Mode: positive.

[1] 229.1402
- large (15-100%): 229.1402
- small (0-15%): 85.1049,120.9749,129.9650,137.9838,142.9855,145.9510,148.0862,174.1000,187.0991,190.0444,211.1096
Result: No confident match or formula. Observed at 11.2 min.

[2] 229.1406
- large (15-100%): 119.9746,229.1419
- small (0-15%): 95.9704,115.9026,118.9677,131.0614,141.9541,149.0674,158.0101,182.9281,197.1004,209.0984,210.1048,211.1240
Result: Unassigned. Observed at 11.4 min.

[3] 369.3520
- large (15-100%): 147.1163 [C11H15+],369.3471 [C27H45+ (precursor)]
- small (0-15%): 77.1030,81.0729,83.0835,85.1005 [C6H13+],86.1045,95.0855 [C7H11+],109.1005 [C8H13+],111.0867,111.1170 [C8H15+],113.1306,119.0845 [C9H11+],123.1123,125.1320 [C9H17+],133.0994,135.1157 [C10H15+],136.1201,149.0634,149.1290,161.1318 [C12H17+],162.1400 [C12H18+•],163.1456,175.1470 [C13H19+],189.1586,201.1636 [C15H21+],203.1787 [C15H23+],215.1801 [C16H23+],229.1518,233.2296,243.2133,255.2088 [C19H27+],257.2283,276.2952,285.2517,367.2498
Result: Ion formula C27H45+; adduct and structure open. Likely class: Steroids and steroid derivatives. (p = 1.00). Observed at 11.6 min.

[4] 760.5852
- large (15-100%): 184.0729 [C5H15NO4P+],760.5855 [C42H83NO8P+ (precursor)]
- small (0-15%): 124.9986 [C2H6O4P+],185.0756,623.5071,757.5555,758.5621
Result: Fragments are those of a phosphatidylcholine. Mass fits PC 34:1, C42H82NO8P, as [M+H]+. Observed at 11.7 min.

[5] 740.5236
- large (15-100%): 599.5038 [C39H67O4+],600.5078,740.5237 [C41H75NO8P+ (precursor)]
- small (0-15%): 184.0729 [C5H15NO4P+],203.1808,313.2735 [C19H37O3+],314.2774,330.2797,601.5059
Result: Ion formula C41H75NO8P+; adduct and structure open. Likely class: Glycerophospholipids. (p = 1.00). Observed at 11.4 min.

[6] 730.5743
- large (15-100%): 184.0726 [C5H15NO4P+],339.2875 [C21H39O3+],730.5771 [C41H81NO7P+ (precursor)]
- small (0-15%): 124.9985 [C2H6O4P+],185.0750,294.3136,337.2717 [C21H37O3+],340.2885,392.2958 [C27H38NO+],462.2958,589.5490,727.5612,728.5635
Result: Ion formula C41H81NO7P+; adduct and structure open. Likely class: Glycerophospholipids. (p = 0.91). Observed at 11.3 min.

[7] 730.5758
- large (15-100%): 184.0728 [C5H15NO4P+],339.2884 [C21H39O3+]
- small (0-15%): 185.0746,340.2902,728.5714
Result: Ion formula C41H81NO7P+; adduct and structure open. Likely class: Glycerophospholipids. (p = 0.91). Observed at 11.6 min.

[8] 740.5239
- large (15-100%): 313.2737 [C19H37O3+],599.5038 [C39H67O4+],600.5062,740.5242 [C41H75NO8P+ (precursor)]
- small (0-15%): 184.0720 [C5H15NO4P+],314.2782,330.2766,601.5084
Result: Ion formula C41H75NO8P+; adduct and structure open. Likely class: Glycerophospholipids. (p = 1.00). Observed at 11.4 min.

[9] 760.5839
- large (15-100%): 184.0725 [C5H15NO4P+],760.5842 [C42H83NO8P+ (precursor)]
- small (0-15%): 185.0743,623.4980,756.5492,757.5552,758.5654
Result: Level 3: PC 34:1 | C42H82NO8P | [M+H]+. Only the total of carbons and double bonds is known. Observed at 11.7 min.

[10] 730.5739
- large (15-100%): 184.0724 [C5H15NO4P+],339.2885 [C21H39O3+]
- small (0-15%): 185.0765,337.2741 [C21H37O3+],340.2914,392.2894 [C20H43NO4P+],589.5500 [C39H73O3+],728.5628,730.5725 [C41H81NO7P+ (precursor)]
Result: Ion formula C41H81NO7P+; adduct and structure open. Likely class: Glycerophospholipids. (p = 0.91). Observed at 11.4 min.

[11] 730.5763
- large (15-100%): 184.0725 [C5H15NO4P+],339.2860 [C21H39O3+]
- small (0-15%): 185.0759,337.2766,340.2898,392.2942 [C27H38NO+],589.5561,728.5615,730.5759 [C41H81NO7P+ (precursor)]
Result: Ion formula C41H81NO7P+; adduct and structure open. Likely class: Glycerophospholipids. (p = 0.91). Observed at 11.4 min.

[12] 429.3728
- large (15-100%): 165.0897 [C10H13O2+],429.3727 [C29H49O2+ (precursor)]
- small (0-15%): 85.0988,95.0860 [C7H11+],133.1055,139.0764,140.9942,151.0750 [C9H11O2+],159.1355,163.1118 [C11H15O+],164.1162,166.0958,173.0892,175.1135,177.0874,177.1287,179.1097,187.1096 [C13H15O+],191.1071 [C12H15O2+],192.1095,201.1241,203.1114,204.1112,205.1155,219.1408,226.9520,233.1535 [C15H21O2+],275.1982 [C18H27O2+],303.2388,304.2174,401.3382,411.3646,425.7408,427.2112,427.2979,427.3406
Result: Ion formula C29H49O2+; adduct and structure open. (p = 0.99). Observed at 11.3 min.

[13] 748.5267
- large (15-100%): 184.0724 [C5H15NO4P+],359.2565 [C23H35O3+],360.2573,390.2761,605.5468 [C39H73O4+],607.5078 [C41H67O3+],746.5832,748.5261 [C43H75NO7P+ (precursor)]
- small (0-15%): 81.0695,95.0846 [C7H11+],119.0844,131.0838 [C10H11+],133.1002,145.0985,185.0757,201.1642,292.2990 [C20H38N+],361.2762 [C26H35N+•],388.2591,391.2773,482.2655 [C25H41NO6P+],603.5352,604.5464 [C42H70NO+],606.5539,608.5133 [C37H71NO3P+],745.4967,745.5896
Result: Ion formula C43H75NO7P+; adduct and structure open. Likely class: Glycerophospholipids. (p = 1.00). Observed at 11.2 min.

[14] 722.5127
- large (15-100%): 184.0722 [C5H15NO4P+],359.2572 [C23H35O3+],364.2592 [C18H39NO4P+],542.4832,582.4965 [C35H69NO3P+],666.4823 [C38H69NO6P+ loss of C3H4O],719.5651,720.5667,722.5118 [C41H73NO7P+ (precursor)]
- small (0-15%): 75.0485,81.0691 [C6H9+],86.0962 [C5H12N+],109.1003 [C8H13+],125.0022,131.0849 [C10H11+],159.1190,184.0032,201.1623 [C15H21+],279.2655 [C19H35O+],339.2966,360.2553,361.2736 [C23H37O3+],365.2559,466.0818,482.2658 [C25H41NO6P+],578.5215,581.4983,583.4979,584.5181,660.1212,667.4869,685.4210,704.4876,719.4968,719.8419,720.6009
Result: Ion formula C41H73NO7P+; adduct and structure open. Likely class: Glycerophospholipids. (p = 0.97). Observed at 11.5 min.

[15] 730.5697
- large (15-100%): 184.0727 [C5H15NO4P+],339.2897 [C21H39O3+],730.5746 [C41H81NO7P+ (precursor)]
- small (0-15%): 124.9998 [C2H6O4P+],185.0770,337.2741 [C21H37O3+],340.2935,392.2908,587.5444,589.5576,727.5657,728.5574
Result: Ion formula C41H81NO7P+; adduct and structure open. Likely class: Glycerophospholipids. (p = 0.91). Observed at 11.4 min.

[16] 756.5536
- large (15-100%): 184.0727 [C5H15NO4P+],756.5554 [C42H79NO8P+ (precursor)]
- small (0-15%): 124.9982,185.0757,753.5710,754.5687
Result: Ion C42H79NO8P+, likely [M+H]+ of C42H78NO8P; structure open. Likely class: Glycerophospholipids. (p = 0.97). Observed at 11.3 min.

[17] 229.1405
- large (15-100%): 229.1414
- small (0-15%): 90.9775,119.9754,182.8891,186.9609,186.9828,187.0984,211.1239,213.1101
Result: Unassigned. Observed at 11.3 min.

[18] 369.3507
- large (15-100%): 147.1162 [C11H15+],161.1318 [C12H17+],369.3505 [C27H45+ (precursor)]
- small (0-15%): 89.9357,91.0544 [C7H7+],94.0735,97.0998 [C7H13+],107.0869,109.1022,123.1176,133.0992,135.1173 [C10H15+],147.0966,148.1172,149.1319 [C11H17+],151.1451,152.1531,159.1152 [C12H15+],162.1293,163.1444,165.1622 [C12H21+],166.1716,175.1468 [C13H19+],179.1791 [C13H23+],193.1968,199.9637,202.1739,207.2006,215.1811,223.1230,229.1905,233.2263 [C17H29+],243.2069,244.2142,254.2336,340.3258
Result: Ion formula C27H45+; adduct and structure open. Likely class: Steroids and steroid derivatives. (p = 0.95). Observed at 11.6 min.

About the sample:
Organism: Mus musculus
Instrument: Bruker impact HD (Q-TOF)
Study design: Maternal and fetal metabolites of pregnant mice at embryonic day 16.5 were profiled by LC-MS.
Time: embryonic day 16.5
Data set: Maternal and fetal metabolites GF/SPF E16.5 (mouse)
Tags: Fetomaternal, Germ-Free, Pregnancy, Microbiome
